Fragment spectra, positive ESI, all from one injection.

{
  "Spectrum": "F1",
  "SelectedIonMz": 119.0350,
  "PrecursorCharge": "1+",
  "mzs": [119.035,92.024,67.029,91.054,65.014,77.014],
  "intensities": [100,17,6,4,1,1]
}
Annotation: C5H3N4+; most likely C5H2N4 as [M+H]+. No structure assigned. Retention 5.5 min.
Annotated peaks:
m/z 119.035 precursor
m/z 92.024 C4H2N3+ loss of HCN
m/z 77.014 C4HN2+ loss of CH2N2
m/z 65.014 C3HN2+ loss of C2H2N2
Chance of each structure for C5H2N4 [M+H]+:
2,2-dicyanoethylidenecyanamide, N#CN=CC(C#N)C#N: 0.36
1H-imidazole-4,5-dicarbonitrile, N#Cc1nc[nH]c1C#N: 0.06
N#CC(=N)C(=C=N)C#N (in silico): 0.04
N#CC(C#N)(C#N)C=N (in silico): 0.03
not listed: 0.51

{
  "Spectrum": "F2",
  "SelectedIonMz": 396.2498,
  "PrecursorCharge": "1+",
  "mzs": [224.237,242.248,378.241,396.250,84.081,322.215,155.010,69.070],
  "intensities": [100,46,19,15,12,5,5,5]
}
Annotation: Level 3: related to LPE O-16:1, with -C3H6 (-42.0470 Da). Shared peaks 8, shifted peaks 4. Ion C18H39NO6P+, neutral C18H38NO6P. Most simply C3H6 fewer (shorter chain), position undetermined. Retention 5.5 min.
Annotated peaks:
m/z 396.250 precursor
m/z 378.241 C18H37NO5P+ loss of H2O
m/z 242.248 C15H32NO+
m/z 224.237 C15H30N+
m/z 155.010 C3H8O5P+
m/z 84.081 C5H10N+
m/z 69.070 C5H9+

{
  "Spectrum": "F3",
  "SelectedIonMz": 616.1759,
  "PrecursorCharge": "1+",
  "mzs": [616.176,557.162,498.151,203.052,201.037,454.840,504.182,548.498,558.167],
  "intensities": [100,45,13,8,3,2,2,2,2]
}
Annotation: No confident match or formula. Retention 5.5 min.

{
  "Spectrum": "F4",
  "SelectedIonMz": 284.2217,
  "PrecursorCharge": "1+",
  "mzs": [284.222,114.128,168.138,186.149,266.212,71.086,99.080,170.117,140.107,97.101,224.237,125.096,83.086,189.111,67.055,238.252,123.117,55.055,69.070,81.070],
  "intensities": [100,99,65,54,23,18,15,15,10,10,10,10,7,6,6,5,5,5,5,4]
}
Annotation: Ion formula C16H30NO3+; adduct and structure open. Retention 5.5 min.
Annotated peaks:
m/z 284.222 precursor
m/z 266.212 C16H28NO2+ loss of H2O
m/z 186.149 C10H20NO2+ loss of C6H10O
m/z 170.117 C9H16NO2+
m/z 168.138 C10H18NO+
m/z 140.107 C8H14NO+
m/z 125.096 C8H13O+
m/z 123.117 C9H15+
m/z 114.128 C7H16N+
m/z 99.080 C6H11O+
m/z 97.101 C7H13+
m/z 83.086 C6H11+
m/z 81.070 C6H9+
m/z 71.086 C5H11+
m/z 69.070 C5H9+
m/z 67.055 C5H7+
m/z 55.055 C4H7+

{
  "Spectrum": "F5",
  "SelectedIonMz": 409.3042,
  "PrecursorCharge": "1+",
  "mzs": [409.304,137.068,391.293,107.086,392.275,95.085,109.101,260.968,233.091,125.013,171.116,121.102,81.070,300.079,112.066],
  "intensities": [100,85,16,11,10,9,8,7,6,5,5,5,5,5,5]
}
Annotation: C21H42N2NaO4+; most likely C21H42N2O4 as [M+Na]+. No structure assigned. Retention 5.5 min.
Annotated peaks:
m/z 409.304 precursor
m/z 391.293 C21H40N2NaO3+ loss of H2O
m/z 171.116 C13H15+
m/z 137.068 C5H10N2NaO+
m/z 121.102 C9H13+
m/z 109.101 C8H13+
m/z 107.086 C8H11+
m/z 95.085 C7H11+
m/z 81.070 C6H9+

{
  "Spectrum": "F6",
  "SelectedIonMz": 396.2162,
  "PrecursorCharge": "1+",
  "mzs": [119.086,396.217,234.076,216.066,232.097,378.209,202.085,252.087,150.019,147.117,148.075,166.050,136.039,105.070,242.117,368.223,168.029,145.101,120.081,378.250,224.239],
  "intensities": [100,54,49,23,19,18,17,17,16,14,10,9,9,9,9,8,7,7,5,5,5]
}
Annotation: The ion is best explained as C24H30NO4+. Retention 5.6 min.
Annotated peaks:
m/z 396.217 precursor
m/z 368.223 C23H30NO3+ loss of CO
m/z 242.117 C15H16NO2+
m/z 234.076 C12H12NO4+
m/z 232.097 C13H14NO3+
m/z 216.066 C12H10NO3+
m/z 202.085 C12H12NO2+
m/z 168.029 C7H6NO4+
m/z 166.050 C8H8NO3+
m/z 150.019 C7H4NO3+
m/z 148.075 C9H10NO+
m/z 147.117 C11H15+
m/z 145.101 C11H13+
m/z 136.039 C7H6NO2+
m/z 120.081 C8H10N+
m/z 119.086 C9H11+
m/z 105.070 C8H9+

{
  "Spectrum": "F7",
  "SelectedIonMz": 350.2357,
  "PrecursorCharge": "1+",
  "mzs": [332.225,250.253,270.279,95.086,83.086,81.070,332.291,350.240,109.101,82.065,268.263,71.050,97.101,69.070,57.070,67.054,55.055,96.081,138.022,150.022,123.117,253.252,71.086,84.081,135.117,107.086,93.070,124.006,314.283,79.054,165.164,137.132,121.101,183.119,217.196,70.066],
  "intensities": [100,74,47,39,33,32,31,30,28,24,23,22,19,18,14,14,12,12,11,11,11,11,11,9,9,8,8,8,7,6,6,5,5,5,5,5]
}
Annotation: C17H36NO4S+; most likely C17H35NO4S as [M+H]+. No structure assigned. Retention 5.6 min.
Annotated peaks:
m/z 332.225 C17H34NO3S+ loss of H2O
m/z 270.279 C17H36NO+ loss of SO3
m/z 268.263 C17H34NO+ loss of H2O3S
m/z 253.252 C17H33O+ loss of H3NO3S
m/z 250.253 C17H32N+ loss of H4O4S
m/z 165.164 C12H21+
m/z 150.022 C4H8NO3S+
m/z 138.022 C3H8NO3S+
m/z 137.132 C10H17+
m/z 135.117 C10H15+
m/z 124.006 C2H6NO3S+
m/z 123.117 C9H15+
m/z 121.101 C9H13+
m/z 109.101 C8H13+
m/z 107.086 C8H11+
m/z 97.101 C7H13+
m/z 96.081 C6H10N+
m/z 95.086 C7H11+
m/z 93.070 C7H9+
m/z 84.081 C5H10N+
m/z 83.086 C6H11+
m/z 82.065 C5H8N+
m/z 81.070 C6H9+
m/z 79.054 C6H7+
m/z 71.086 C5H11+
m/z 71.050 C4H7O+
m/z 70.066 C4H8N+
m/z 69.070 C5H9+
m/z 67.054 C5H7+
m/z 57.070 C4H9+
m/z 55.055 C4H7+

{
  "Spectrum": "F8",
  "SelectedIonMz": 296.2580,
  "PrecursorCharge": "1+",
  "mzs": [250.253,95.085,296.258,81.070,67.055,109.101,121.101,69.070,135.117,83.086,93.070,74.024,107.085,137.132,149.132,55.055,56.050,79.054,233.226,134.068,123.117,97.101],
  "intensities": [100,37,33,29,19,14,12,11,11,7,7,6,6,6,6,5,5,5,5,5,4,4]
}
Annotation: Ion formula C18H34NO2+; adduct and structure open. Retention 5.6 min.
Annotated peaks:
m/z 296.258 precursor
m/z 250.253 C17H32N+ loss of CH2O2
m/z 233.226 C17H29+ loss of CH5NO2
m/z 149.132 C11H17+
m/z 137.132 C10H17+
m/z 135.117 C10H15+
m/z 123.117 C9H15+
m/z 121.101 C9H13+
m/z 109.101 C8H13+
m/z 107.085 C8H11+
m/z 97.101 C7H13+
m/z 95.085 C7H11+
m/z 93.070 C7H9+
m/z 83.086 C6H11+
m/z 81.070 C6H9+
m/z 79.054 C6H7+
m/z 74.024 C2H4NO2+
m/z 69.070 C5H9+
m/z 67.055 C5H7+
m/z 56.050 C3H6N+
m/z 55.055 C4H7+

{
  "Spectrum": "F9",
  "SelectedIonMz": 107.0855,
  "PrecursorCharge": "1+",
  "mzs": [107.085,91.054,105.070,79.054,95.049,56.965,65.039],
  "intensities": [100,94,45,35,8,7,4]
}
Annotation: Ion formula C8H11+; adduct and structure open. Retention 5.6 min.
Annotated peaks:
m/z 107.085 precursor
m/z 91.054 C7H7+ loss of CH4
m/z 79.054 C6H7+ loss of C2H4
m/z 65.039 C5H5+ loss of C3H6

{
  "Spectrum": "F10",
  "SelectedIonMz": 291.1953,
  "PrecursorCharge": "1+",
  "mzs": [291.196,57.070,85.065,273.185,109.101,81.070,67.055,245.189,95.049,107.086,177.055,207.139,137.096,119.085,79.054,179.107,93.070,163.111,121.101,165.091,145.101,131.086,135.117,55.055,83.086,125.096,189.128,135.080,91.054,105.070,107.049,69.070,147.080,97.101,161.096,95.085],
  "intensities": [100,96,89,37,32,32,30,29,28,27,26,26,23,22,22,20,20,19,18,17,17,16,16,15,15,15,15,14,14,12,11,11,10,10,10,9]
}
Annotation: Ion formula C18H27O3+; adduct and structure open. Retention 5.6 min.
Annotated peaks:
m/z 291.196 precursor
m/z 273.185 C18H25O2+ loss of H2O
m/z 245.189 C17H25O+ loss of CH2O2
m/z 207.139 C13H19O2+ loss of C5H8O
m/z 189.128 C13H17O+
m/z 179.107 C11H15O2+
m/z 177.055 C10H9O3+
m/z 165.091 C10H13O2+
m/z 163.111 C11H15O+
m/z 161.096 C11H13O+
m/z 147.080 C10H11O+
m/z 145.101 C11H13+
m/z 137.096 C9H13O+
m/z 135.117 C10H15+
m/z 135.080 C9H11O+
m/z 131.086 C10H11+
m/z 125.096 C8H13O+
m/z 121.101 C9H13+
m/z 119.085 C9H11+
m/z 109.101 C8H13+
m/z 107.086 C8H11+
m/z 107.049 C7H7O+
m/z 105.070 C8H9+
m/z 97.101 C7H13+
m/z 95.085 C7H11+
m/z 95.049 C6H7O+
m/z 93.070 C7H9+
m/z 91.054 C7H7+
m/z 85.065 C5H9O+
m/z 83.086 C6H11+
m/z 81.070 C6H9+
m/z 79.054 C6H7+
m/z 69.070 C5H9+
m/z 67.055 C5H7+
m/z 57.070 C4H9+
m/z 55.055 C4H7+

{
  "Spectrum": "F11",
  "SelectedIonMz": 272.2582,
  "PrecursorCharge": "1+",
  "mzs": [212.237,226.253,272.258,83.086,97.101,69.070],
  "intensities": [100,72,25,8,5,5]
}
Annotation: C16H34NO2+; most likely C16H33NO2 as [M+H]+. No structure assigned. Likely class: Carboxylic acids and derivatives. Retention 5.7 min.
Annotated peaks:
m/z 272.258 precursor
m/z 226.253 C15H32N+ loss of CH2O2
m/z 212.237 C14H30N+ loss of C2H4O2
m/z 97.101 C7H13+
m/z 83.086 C6H11+
m/z 69.070 C5H9+

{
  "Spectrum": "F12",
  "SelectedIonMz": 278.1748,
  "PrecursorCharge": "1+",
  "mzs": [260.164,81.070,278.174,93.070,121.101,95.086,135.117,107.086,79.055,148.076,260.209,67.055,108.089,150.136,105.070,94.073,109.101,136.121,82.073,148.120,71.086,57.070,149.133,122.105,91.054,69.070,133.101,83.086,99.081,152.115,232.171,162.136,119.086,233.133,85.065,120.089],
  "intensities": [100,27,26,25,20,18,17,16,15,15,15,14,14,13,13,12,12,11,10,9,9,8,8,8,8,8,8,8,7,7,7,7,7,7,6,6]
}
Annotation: C16H24NO3+; most likely C16H23NO3 as [M+H]+. No structure assigned. Retention 5.7 min.
Annotated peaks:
m/z 278.174 precursor
m/z 260.164 C16H22NO2+ loss of H2O
m/z 149.133 C11H17+
m/z 148.076 C9H10NO+
m/z 135.117 C10H15+
m/z 133.101 C10H13+
m/z 121.101 C9H13+
m/z 119.086 C9H11+
m/z 109.101 C8H13+
m/z 107.086 C8H11+
m/z 105.070 C8H9+
m/z 99.081 C6H11O+
m/z 95.086 C7H11+
m/z 93.070 C7H9+
m/z 91.054 C7H7+
m/z 85.065 C5H9O+
m/z 83.086 C6H11+
m/z 81.070 C6H9+
m/z 79.055 C6H7+
m/z 71.086 C5H11+
m/z 69.070 C5H9+
m/z 67.055 C5H7+
m/z 57.070 C4H9+

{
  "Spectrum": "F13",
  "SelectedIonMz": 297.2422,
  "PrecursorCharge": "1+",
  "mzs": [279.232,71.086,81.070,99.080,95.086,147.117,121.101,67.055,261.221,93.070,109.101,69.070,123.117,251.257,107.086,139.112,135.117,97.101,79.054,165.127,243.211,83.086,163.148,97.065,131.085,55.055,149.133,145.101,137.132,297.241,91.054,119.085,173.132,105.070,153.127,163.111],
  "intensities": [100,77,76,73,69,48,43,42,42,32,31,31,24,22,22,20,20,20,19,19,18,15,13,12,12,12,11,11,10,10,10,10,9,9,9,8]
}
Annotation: Ion formula C18H33O3+; adduct and structure open. Retention 5.7 min.
Annotated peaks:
m/z 297.241 precursor
m/z 279.232 C18H31O2+ loss of H2O
m/z 261.221 C18H29O+ loss of 2 H2O
m/z 243.211 C18H27+ loss of 3 H2O
m/z 165.127 C11H17O+
m/z 163.148 C12H19+
m/z 163.111 C11H15O+
m/z 153.127 C10H17O+
m/z 149.133 C11H17+
m/z 147.117 C11H15+
m/z 145.101 C11H13+
m/z 139.112 C9H15O+
m/z 137.132 C10H17+
m/z 135.117 C10H15+
m/z 131.085 C10H11+
m/z 123.117 C9H15+
m/z 121.101 C9H13+
m/z 119.085 C9H11+
m/z 109.101 C8H13+
m/z 107.086 C8H11+
m/z 105.070 C8H9+
m/z 99.080 C6H11O+
m/z 97.101 C7H13+
m/z 97.065 C6H9O+
m/z 95.086 C7H11+
m/z 93.070 C7H9+
m/z 91.054 C7H7+
m/z 83.086 C6H11+
m/z 81.070 C6H9+
m/z 79.054 C6H7+
m/z 71.086 C5H11+
m/z 69.070 C5H9+
m/z 67.055 C5H7+
m/z 55.055 C4H7+

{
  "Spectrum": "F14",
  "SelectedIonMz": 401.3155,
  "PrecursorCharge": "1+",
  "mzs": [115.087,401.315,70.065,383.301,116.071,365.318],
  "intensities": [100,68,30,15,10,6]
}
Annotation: C25H41N2O2+ fits the precursor and fragments; [M+H]+ of C25H40N2O2. Structure not assigned. Retention 5.7 min.
Annotated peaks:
m/z 401.315 precursor
m/z 116.071 C5H10NO2+
m/z 115.087 C5H11N2O+
m/z 70.065 C4H8N+

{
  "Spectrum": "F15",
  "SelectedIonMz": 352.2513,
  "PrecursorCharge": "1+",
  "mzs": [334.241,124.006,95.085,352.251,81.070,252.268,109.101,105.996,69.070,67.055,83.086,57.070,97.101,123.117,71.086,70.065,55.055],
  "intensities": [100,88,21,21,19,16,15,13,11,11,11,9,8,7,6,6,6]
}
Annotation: C17H38NO4S+; most likely C17H37NO4S as [M+H]+. No structure assigned. Likely class: Organic sulfonic acids and derivatives. Retention 5.7 min.
Annotated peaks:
m/z 352.251 precursor
m/z 334.241 C17H36NO3S+ loss of H2O
m/z 252.268 C17H34N+ loss of H4O4S
m/z 124.006 C2H6NO3S+
m/z 123.117 C9H15+
m/z 109.101 C8H13+
m/z 105.996 C2H4NO2S+
m/z 97.101 C7H13+
m/z 95.085 C7H11+
m/z 83.086 C6H11+
m/z 81.070 C6H9+
m/z 71.086 C5H11+
m/z 70.065 C4H8N+
m/z 69.070 C5H9+
m/z 67.055 C5H7+
m/z 57.070 C4H9+
m/z 55.055 C4H7+
Chance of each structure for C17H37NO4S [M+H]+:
Capnine, CC(C)CCCCCCCCCCCC(O)C(N)CS(=O)(=O)O: 0.30
CCCCCCCCCCCCCCC(O)C(N)CS(=O)(=O)O (in silico): 0.08
not listed: 0.62

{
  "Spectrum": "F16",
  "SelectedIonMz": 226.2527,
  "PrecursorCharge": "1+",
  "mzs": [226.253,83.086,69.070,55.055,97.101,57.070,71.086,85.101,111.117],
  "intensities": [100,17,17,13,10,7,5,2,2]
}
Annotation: Ion formula C15H32N+; adduct and structure open. Retention 5.7 min.
Annotated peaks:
m/z 226.253 precursor
m/z 111.117 C8H15+
m/z 97.101 C7H13+
m/z 85.101 C6H13+
m/z 83.086 C6H11+
m/z 71.086 C5H11+
m/z 69.070 C5H9+
m/z 57.070 C4H9+
m/z 55.055 C4H7+

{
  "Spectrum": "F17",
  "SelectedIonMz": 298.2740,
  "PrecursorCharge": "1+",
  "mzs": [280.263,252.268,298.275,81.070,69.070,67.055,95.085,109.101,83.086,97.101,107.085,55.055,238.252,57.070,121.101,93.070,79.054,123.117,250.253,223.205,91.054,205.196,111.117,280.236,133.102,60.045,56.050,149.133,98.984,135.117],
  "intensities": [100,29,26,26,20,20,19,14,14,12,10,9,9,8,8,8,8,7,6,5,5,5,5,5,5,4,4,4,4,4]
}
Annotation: Level 3: related to SPB 17:1;O2, with +C (+12.0000 Da). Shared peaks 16, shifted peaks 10. So [M+H]+ of C18H35NO2. The link is tentative. Retention 5.7 min.
Annotated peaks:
m/z 298.275 precursor
m/z 280.263 C18H34NO+ loss of H2O
m/z 250.253 C17H32N+ loss of CH4O2
m/z 238.252 C16H32N+ loss of C2H4O2
m/z 149.133 C11H17+
m/z 135.117 C10H15+
m/z 133.102 C10H13+
m/z 123.117 C9H15+
m/z 121.101 C9H13+
m/z 111.117 C8H15+
m/z 109.101 C8H13+
m/z 107.085 C8H11+
m/z 97.101 C7H13+
m/z 95.085 C7H11+
m/z 93.070 C7H9+
m/z 91.054 C7H7+
m/z 83.086 C6H11+
m/z 81.070 C6H9+
m/z 79.054 C6H7+
m/z 69.070 C5H9+
m/z 67.055 C5H7+
m/z 60.045 C2H6NO+
m/z 57.070 C4H9+
m/z 56.050 C3H6N+
m/z 55.055 C4H7+

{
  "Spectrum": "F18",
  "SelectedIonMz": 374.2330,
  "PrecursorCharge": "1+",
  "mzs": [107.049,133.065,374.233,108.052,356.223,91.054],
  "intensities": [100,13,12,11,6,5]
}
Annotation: C17H37NNaO4S+; most likely C17H37NO4S as [M+Na]+. No structure assigned. Likely class: Organic sulfonic acids and derivatives. Another ion of the same compound would help confirm this. Retention 5.8 min.
Annotated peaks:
m/z 374.233 precursor
m/z 356.223 C17H35NNaO3S+ loss of H2O
m/z 133.065 C9H9O+
m/z 107.049 C7H7O+
m/z 91.054 C7H7+

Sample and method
Source given for the study: environmental samples
Instrument: Q Exactive
Study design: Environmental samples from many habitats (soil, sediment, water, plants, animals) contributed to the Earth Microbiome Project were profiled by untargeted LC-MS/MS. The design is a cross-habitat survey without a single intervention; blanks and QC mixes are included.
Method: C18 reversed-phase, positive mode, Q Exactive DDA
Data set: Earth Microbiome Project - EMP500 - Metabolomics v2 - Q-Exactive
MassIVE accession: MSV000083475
